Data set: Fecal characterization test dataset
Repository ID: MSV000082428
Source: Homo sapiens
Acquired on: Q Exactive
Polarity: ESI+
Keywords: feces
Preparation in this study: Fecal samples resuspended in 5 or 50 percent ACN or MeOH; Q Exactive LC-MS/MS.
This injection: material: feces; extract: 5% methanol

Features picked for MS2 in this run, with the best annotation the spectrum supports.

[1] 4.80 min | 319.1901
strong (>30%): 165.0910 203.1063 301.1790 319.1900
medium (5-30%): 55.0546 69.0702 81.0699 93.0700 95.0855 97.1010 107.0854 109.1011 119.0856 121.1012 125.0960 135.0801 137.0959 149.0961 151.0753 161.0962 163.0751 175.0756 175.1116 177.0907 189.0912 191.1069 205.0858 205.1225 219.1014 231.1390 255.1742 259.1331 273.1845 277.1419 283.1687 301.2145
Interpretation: Composition C19H27O4+; not identified further. Estimated probability 1.00.
Fragment ions: m/z 319.1900 C19H27O4+ (precursor); m/z 301.1790 C19H25O3+; m/z 283.1687 C19H23O2+; m/z 273.1845 C18H25O2+; m/z 259.1331 C16H19O3+; m/z 255.1742 C18H23O+; m/z 219.1014 C13H15O3+; m/z 205.1225 C13H17O2+; m/z 205.0858 C12H13O3+; m/z 203.1063 C13H15O2+; m/z 191.1069 C12H15O2+; m/z 189.0912 C12H13O2+; m/z 177.0907 C11H13O2+; m/z 175.1116 C12H15O+; m/z 175.0756 C11H11O2+; m/z 165.0910 C10H13O2+; m/z 163.0751 C10H11O2+; m/z 161.0962 C11H13O+; m/z 151.0753 C9H11O2+; m/z 149.0961 C10H13O+; m/z 137.0959 C9H13O+; m/z 135.0801 C9H11O+; m/z 125.0960 C8H13O+; m/z 121.1012 C9H13+; m/z 119.0856 C9H11+; m/z 109.1011 C8H13+; m/z 107.0854 C8H11+; m/z 97.1010 C7H13+; m/z 95.0855 C7H11+; m/z 93.0700 C7H9+; m/z 81.0699 C6H9+; m/z 69.0702 C5H9+; m/z 55.0546 C4H7+

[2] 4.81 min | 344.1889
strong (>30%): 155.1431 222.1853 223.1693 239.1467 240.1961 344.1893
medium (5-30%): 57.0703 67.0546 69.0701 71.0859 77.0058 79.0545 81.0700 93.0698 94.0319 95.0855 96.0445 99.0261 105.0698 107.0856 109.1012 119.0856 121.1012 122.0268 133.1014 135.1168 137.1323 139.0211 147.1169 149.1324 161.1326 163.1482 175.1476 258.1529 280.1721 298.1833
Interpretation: Ion C17H30NO4S+, likely [M+H]+ of C17H29NO4S; structure open. Class: Carboxylic acids and derivatives. Estimated probability 0.76.
Fragment ions: m/z 344.1893 C17H30NO4S+ (precursor); m/z 298.1833 C16H28NO2S+; m/z 280.1721 C16H26NOS+; m/z 258.1529 C13H24NO2S+; m/z 240.1961 C14H26NO2+; m/z 239.1467 C14H23OS+; m/z 223.1693 C14H23O2+; m/z 222.1853 C14H24NO+; m/z 175.1476 C13H19+; m/z 163.1482 C12H19+; m/z 161.1326 C12H17+; m/z 155.1431 C10H19O+; m/z 149.1324 C11H17+; m/z 147.1169 C11H15+; m/z 139.0211 C7H7OS+; m/z 137.1323 C10H17+; m/z 135.1168 C10H15+; m/z 133.1014 C10H13+; m/z 122.0268 C3H8NO2S+; m/z 121.1012 C9H13+; m/z 119.0856 C9H11+; m/z 109.1012 C8H13+; m/z 107.0856 C8H11+; m/z 105.0698 C8H9+; m/z 99.0261 C5H7S+; m/z 96.0445 C5H6NO+; m/z 95.0855 C7H11+; m/z 94.0319 C2H8NOS+; m/z 93.0698 C7H9+; m/z 81.0700 C6H9+; m/z 79.0545 C6H7+; m/z 77.0058 C2H5OS+; m/z 71.0859 C5H11+; m/z 69.0701 C5H9+; m/z 67.0546 C5H7+; m/z 57.0703 C4H9+

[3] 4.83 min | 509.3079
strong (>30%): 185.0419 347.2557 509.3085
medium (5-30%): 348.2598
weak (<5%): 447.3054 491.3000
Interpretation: Ion C26H46NaO8+, likely [M+Na]+ of C26H46O8; structure open. Class: Prenol lipids. Estimated probability 0.98.
Fragment ions: m/z 509.3085 C26H46NaO8+ (precursor); m/z 347.2557 C20H36NaO3+; m/z 185.0419 C6H10NaO5+

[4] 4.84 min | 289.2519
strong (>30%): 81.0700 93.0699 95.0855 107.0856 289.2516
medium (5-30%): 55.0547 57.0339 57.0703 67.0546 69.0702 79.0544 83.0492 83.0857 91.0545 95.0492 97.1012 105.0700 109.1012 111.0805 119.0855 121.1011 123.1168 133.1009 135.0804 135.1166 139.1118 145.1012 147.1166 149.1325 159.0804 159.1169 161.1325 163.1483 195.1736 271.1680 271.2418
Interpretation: Composition C20H33O+; not identified further. Class: Prenol lipids. Estimated probability 1.00.
Fragment ions: m/z 289.2516 C20H33O+ (precursor); m/z 271.2418 C20H31+; m/z 195.1736 C13H23O+; m/z 163.1483 C12H19+; m/z 161.1325 C12H17+; m/z 159.1169 C12H15+; m/z 149.1325 C11H17+; m/z 147.1166 C11H15+; m/z 145.1012 C11H13+; m/z 139.1118 C9H15O+; m/z 135.1166 C10H15+; m/z 135.0804 C9H11O+; m/z 133.1009 C10H13+; m/z 123.1168 C9H15+; m/z 121.1011 C9H13+; m/z 119.0855 C9H11+; m/z 111.0805 C7H11O+; m/z 109.1012 C8H13+; m/z 107.0856 C8H11+; m/z 105.0700 C8H9+; m/z 97.1012 C7H13+; m/z 95.0855 C7H11+; m/z 95.0492 C6H7O+; m/z 93.0699 C7H9+; m/z 91.0545 C7H7+; m/z 83.0857 C6H11+; m/z 83.0492 C5H7O+; m/z 81.0700 C6H9+; m/z 79.0544 C6H7+; m/z 69.0702 C5H9+; m/z 67.0546 C5H7+; m/z 57.0703 C4H9+; m/z 57.0339 C3H5O+; m/z 55.0547 C4H7+

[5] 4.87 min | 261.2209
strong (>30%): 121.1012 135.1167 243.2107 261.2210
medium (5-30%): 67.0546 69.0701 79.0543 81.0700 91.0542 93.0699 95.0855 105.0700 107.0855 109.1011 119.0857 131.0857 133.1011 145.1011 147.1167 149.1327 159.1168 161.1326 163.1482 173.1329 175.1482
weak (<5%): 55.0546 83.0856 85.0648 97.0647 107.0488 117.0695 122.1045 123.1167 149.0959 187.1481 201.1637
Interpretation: Composition C18H29O+; not identified further. Estimated probability 1.00.
Fragment ions: m/z 261.2210 C18H29O+ (precursor); m/z 243.2107 C18H27+; m/z 201.1637 C15H21+; m/z 187.1481 C14H19+; m/z 175.1482 C13H19+; m/z 173.1329 C13H17+; m/z 163.1482 C12H19+; m/z 161.1326 C12H17+; m/z 159.1168 C12H15+; m/z 149.1327 C11H17+; m/z 147.1167 C11H15+; m/z 145.1011 C11H13+; m/z 135.1167 C10H15+; m/z 133.1011 C10H13+; m/z 131.0857 C10H11+; m/z 123.1167 C9H15+; m/z 121.1012 C9H13+; m/z 119.0857 C9H11+; m/z 117.0695 C9H9+; m/z 109.1011 C8H13+; m/z 107.0855 C8H11+; m/z 107.0488 C7H7O+; m/z 105.0700 C8H9+; m/z 95.0855 C7H11+; m/z 93.0699 C7H9+; m/z 91.0542 C7H7+; m/z 85.0648 C5H9O+; m/z 83.0856 C6H11+; m/z 81.0700 C6H9+; m/z 79.0543 C6H7+; m/z 69.0701 C5H9+; m/z 67.0546 C5H7+; m/z 55.0546 C4H7+

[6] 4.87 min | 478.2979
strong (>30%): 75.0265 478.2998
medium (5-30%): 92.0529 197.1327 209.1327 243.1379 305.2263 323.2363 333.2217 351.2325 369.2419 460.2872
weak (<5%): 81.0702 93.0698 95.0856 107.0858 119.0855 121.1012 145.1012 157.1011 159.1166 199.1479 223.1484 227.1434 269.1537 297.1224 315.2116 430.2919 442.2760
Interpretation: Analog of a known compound (CSCCNC1CCC2(C)C(C1)CC(O)C1C2CC(O)C2(C)C(C(C)CCC(=O)O)CCC12); mass difference -4.0313, -H4. So [M+H]+ of C27H43NO4S. The scaffold is a hypothesis.
Fragment ions: m/z 478.2998 C27H44NO4S+ (precursor); m/z 460.2872 C27H42NO3S+; m/z 442.2760 C27H40NO2S+; m/z 351.2325 C24H31O2+; m/z 333.2217 C24H29O+; m/z 315.2116 C24H27+; m/z 227.1434 C16H19O+; m/z 223.1484 C17H19+; m/z 209.1327 C16H17+; m/z 199.1479 C15H19+; m/z 197.1327 C15H17+; m/z 159.1166 C12H15+; m/z 157.1011 C12H13+; m/z 145.1012 C11H13+; m/z 121.1012 C9H13+; m/z 119.0855 C9H11+; m/z 107.0858 C8H11+; m/z 95.0856 C7H11+; m/z 93.0698 C7H9+; m/z 92.0529 C3H10NS+; m/z 81.0702 C6H9+; m/z 75.0265 C3H7S+

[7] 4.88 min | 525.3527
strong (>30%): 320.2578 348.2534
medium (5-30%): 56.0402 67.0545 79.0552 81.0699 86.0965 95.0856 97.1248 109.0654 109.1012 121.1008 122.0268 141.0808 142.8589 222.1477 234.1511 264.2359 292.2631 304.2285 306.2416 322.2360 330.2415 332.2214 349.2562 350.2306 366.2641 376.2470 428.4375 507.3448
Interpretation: Formula C28H48N2O7 ([M+H]+), rings plus double bonds: 6. No structure assigned.
Fragment ions: m/z 507.3448 C28H47N2O6+; m/z 376.2470 C22H34NO4+; m/z 366.2641 C21H36NO4+; m/z 348.2534 C21H34NO3+; m/z 332.2214 C20H30NO3+; m/z 330.2415 C21H32NO2+; m/z 320.2578 C20H34NO2+; m/z 306.2416 C19H32NO2+; m/z 292.2631 C19H34NO+; m/z 121.1008 C9H13+; m/z 109.1012 C8H13+; m/z 109.0654 C7H9O+; m/z 95.0856 C7H11+; m/z 86.0965 C5H12N+; m/z 81.0699 C6H9+; m/z 79.0552 C6H7+; m/z 67.0545 C5H7+

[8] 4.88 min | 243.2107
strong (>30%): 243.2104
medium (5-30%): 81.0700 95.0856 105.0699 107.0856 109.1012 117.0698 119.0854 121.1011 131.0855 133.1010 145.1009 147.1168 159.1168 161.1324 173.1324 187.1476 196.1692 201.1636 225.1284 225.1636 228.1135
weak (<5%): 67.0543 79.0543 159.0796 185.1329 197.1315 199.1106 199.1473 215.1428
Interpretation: Composition C18H27+; not identified further. Estimated probability 1.00.
Fragment ions: m/z 243.2104 C18H27+ (precursor); m/z 201.1636 C15H21+; m/z 199.1473 C15H19+; m/z 187.1476 C14H19+; m/z 185.1329 C14H17+; m/z 173.1324 C13H17+; m/z 161.1324 C12H17+; m/z 159.1168 C12H15+; m/z 147.1168 C11H15+; m/z 145.1009 C11H13+; m/z 133.1010 C10H13+; m/z 131.0855 C10H11+; m/z 121.1011 C9H13+; m/z 119.0854 C9H11+; m/z 117.0698 C9H9+; m/z 109.1012 C8H13+; m/z 107.0856 C8H11+; m/z 105.0699 C8H9+; m/z 95.0856 C7H11+; m/z 81.0700 C6H9+; m/z 79.0543 C6H7+; m/z 67.0543 C5H7+
